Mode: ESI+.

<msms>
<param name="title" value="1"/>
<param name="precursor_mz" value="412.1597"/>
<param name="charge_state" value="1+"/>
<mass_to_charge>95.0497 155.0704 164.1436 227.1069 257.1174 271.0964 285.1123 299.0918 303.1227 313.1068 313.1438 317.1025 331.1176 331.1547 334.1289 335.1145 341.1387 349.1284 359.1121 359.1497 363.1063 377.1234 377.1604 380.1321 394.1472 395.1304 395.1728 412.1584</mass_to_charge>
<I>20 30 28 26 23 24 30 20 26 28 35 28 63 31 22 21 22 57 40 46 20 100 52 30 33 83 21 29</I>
<ann>"C6H7O+" "C8H11O3+" "C11H18N+" "C15H15O2+" "C16H17O3+" "C16H15O4+" "C17H17O4+" "C17H15O5+" "" "" "" "C17H17O6+ (C2H9NO3 lost)" "" "" "C17H20NO6+ (C2H6O3 lost)" "C17H19O7+ (C2H7NO2 lost)" "" "C18H21O7+ (CH5NO2 lost)" "" "" "" "C19H21O8+ (H2O + NH3 lost)" "" "" "" "" "" "C19H26NO9+ (precursor)"</ann>
</msms>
Composition C19H26NO9+; not identified further. Retention time: 4.2 min.

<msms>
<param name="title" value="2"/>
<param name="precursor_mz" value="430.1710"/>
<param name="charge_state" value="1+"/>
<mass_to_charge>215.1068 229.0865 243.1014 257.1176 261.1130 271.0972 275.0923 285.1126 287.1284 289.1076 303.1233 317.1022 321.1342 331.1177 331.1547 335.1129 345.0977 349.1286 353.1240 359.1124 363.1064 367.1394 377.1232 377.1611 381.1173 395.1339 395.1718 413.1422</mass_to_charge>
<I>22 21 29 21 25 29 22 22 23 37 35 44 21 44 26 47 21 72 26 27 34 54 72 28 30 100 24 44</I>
<ann>"C14H15O2+" "C14H13O3+" "" "C16H17O3+" "C15H17O4+" "C16H15O4+" "" "C17H17O4+" "C17H19O4+" "C16H17O5+" "C17H19O5+" "C17H17O6+" "C17H21O6+" "C18H19O6+ (CH9NO4 lost)" "" "C17H19O7+ (C2H9NO3 lost)" "C18H17O7+ (CH11NO3 lost)" "C18H21O7+ (CH7NO3 lost)" "C17H21O8+ (C2H7NO2 lost)" "" "" "C18H23O8+ (CH5NO2 lost)" "C19H21O8+ (2 H2O + NH3 lost)" "" "" "C19H23O9+ (H2O + NH3 lost)" "" ""</ann>
</msms>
Ion C19H28NO10+, likely [M+NH4]+ of C19H24O10; structure open. Retention time: 4.2 min.

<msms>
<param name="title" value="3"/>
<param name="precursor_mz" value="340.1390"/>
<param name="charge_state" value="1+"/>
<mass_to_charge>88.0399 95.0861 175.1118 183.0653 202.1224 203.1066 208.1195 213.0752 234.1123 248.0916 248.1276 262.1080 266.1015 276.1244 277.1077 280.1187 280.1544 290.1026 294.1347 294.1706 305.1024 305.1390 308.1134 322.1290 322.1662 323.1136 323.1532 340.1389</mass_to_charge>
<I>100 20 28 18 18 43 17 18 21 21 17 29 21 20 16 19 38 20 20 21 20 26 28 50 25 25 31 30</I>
<ann>"C3H6NO2+" "C7H11+" "C12H15O+" "C9H11O4+" "C13H16NO+" "C13H15O2+" "C8H18NO5+" "" "" "C13H14NO4+ (C3H8O3 lost)" "" "C14H16NO4+ (C2H6O3 lost)" "" "C15H18NO4+ (CH2O2 + H2O lost)" "C15H17O5+ (CH5NO2 lost)" "C14H18NO5+ (C2H4O2 lost)" "" "C15H16NO5+ (CH6O2 lost)" "C15H20NO5+ (CH2O2 lost)" "" "C16H17O6+ (H2O + NH3 lost)" "" "C15H18NO6+ (CH4O lost)" "C16H20NO6+ (H2O lost)" "" "C16H19O7+ (NH3 lost)" "" "C16H22NO7+ (precursor)"</ann>
</msms>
Composition C16H22NO7+; not identified further. Retention time: 4.2 min.

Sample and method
Source given for the study: environmental samples
Acquired on: Q Exactive
Preparation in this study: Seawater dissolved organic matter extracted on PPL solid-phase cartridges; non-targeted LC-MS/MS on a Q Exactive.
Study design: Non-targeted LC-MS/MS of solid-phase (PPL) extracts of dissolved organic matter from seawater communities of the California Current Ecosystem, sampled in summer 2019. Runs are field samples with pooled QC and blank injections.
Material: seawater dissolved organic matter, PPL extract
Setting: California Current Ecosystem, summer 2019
Extract: PPL solid-phase extraction
Dataset: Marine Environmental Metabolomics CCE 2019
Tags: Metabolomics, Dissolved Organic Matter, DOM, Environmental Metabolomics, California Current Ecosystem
